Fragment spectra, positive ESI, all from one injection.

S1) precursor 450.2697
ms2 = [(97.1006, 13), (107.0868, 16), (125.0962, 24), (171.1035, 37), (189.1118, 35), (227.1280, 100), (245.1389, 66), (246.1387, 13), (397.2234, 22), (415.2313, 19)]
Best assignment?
Ion formula C21H40NO9+; adduct and structure open. RT = 4.4 min.
Annotated peaks: 415.2313 C21H35O8+; 397.2234 C21H33O7+; 245.1389 C12H21O5+; 227.1280 C12H19O4+; 189.1118 C9H17O4+; 171.1035 C12H13N+•; 125.0962 C8H13O+; 97.1006 C7H13+

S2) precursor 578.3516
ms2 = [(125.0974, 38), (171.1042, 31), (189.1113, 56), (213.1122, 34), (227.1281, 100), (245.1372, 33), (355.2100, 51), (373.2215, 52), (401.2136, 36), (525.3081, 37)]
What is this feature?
Ion formula C28H52NO11+; adduct and structure open. RT = 4.9 min.
Annotated peaks: 525.3081 C28H45O9+; 373.2215 C19H33O7+; 355.2100 C19H31O6+; 245.1372 C12H21O5+; 227.1281 C12H19O4+; 213.1122 C11H17O4+; 189.1113 C9H17O4+; 171.1042 C12H13N+•

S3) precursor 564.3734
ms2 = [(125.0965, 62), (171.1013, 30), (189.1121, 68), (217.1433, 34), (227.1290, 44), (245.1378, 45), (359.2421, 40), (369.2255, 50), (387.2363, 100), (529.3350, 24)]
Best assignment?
C28H54NO10+; most likely C28H50O10 as [M+NH4]+. No structure assigned. RT = 5.0 min.
Annotated peaks: 529.3350 C28H49O9+; 387.2363 C20H35O7+; 359.2421 C19H35O6+; 245.1378 C12H21O5+; 227.1290 C12H19O4+; 217.1433 C11H21O4+; 189.1121 C9H17O4+; 171.1013 C9H15O3+; 125.0965 C8H13O+

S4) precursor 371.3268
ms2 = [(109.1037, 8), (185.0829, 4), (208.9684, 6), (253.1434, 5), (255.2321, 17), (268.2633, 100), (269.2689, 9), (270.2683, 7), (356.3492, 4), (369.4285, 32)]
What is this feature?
Ion formula C21H43N2O3+; adduct and structure open. RT = 5.8 min.
Annotated peaks: 268.2633 C17H34NO+; 255.2321 C16H31O2+

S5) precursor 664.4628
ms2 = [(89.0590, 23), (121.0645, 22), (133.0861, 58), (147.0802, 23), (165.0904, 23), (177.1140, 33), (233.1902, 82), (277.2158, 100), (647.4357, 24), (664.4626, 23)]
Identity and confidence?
Ion formula C34H66NO11+; adduct and structure open. RT = 6.0 min.
Annotated peaks: 664.4626 C34H66NO11+ precursor; 647.4357 C34H63O11+; 277.2158 C18H29O2+; 233.1902 C16H25O+; 177.1140 C11H15NO+•; 165.0904 C10H13O2+; 147.0802 C10H11O+; 133.0861 C6H13O3+; 121.0645 C8H9O+; 89.0590 C4H9O2+

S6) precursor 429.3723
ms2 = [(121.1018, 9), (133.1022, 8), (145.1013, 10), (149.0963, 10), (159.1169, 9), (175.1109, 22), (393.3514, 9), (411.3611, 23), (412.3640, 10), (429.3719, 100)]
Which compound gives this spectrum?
C29H49O2+; most likely C29H48O2 as [M+H]+. No structure assigned. RT = 8.5 min.
Annotated peaks: 411.3611 C29H47O+; 393.3514 C29H45+; 175.1109 C12H15O+; 159.1169 C12H15+; 149.0963 C10H13O+; 145.1013 C11H13+; 133.1022 C10H13+; 121.1018 C9H13+
Possible structures for C29H48O2 [M+H]+ (probability): CCC(CCC(C)C1CCC2C3C(=O)C=C4CC(O)CCC4(C)C3CCC12C)C(C)C, p=0.14; Stigmastane-3,6-dione, CCC(CCC(C)C1CCC2C3CC(=O)C4CC(=O)CCC4(C)C3CCC12C)C(C)C, p=0.04; not listed, p=0.82

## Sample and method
Source: Homo sapiens
Acquired on: maXis
Treatment: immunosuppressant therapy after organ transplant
Time: lab visit
Side: Left
Material: hand skin swab
Extract: methanol 100%
Clinical group: transplant recipients, chronic illness
Method: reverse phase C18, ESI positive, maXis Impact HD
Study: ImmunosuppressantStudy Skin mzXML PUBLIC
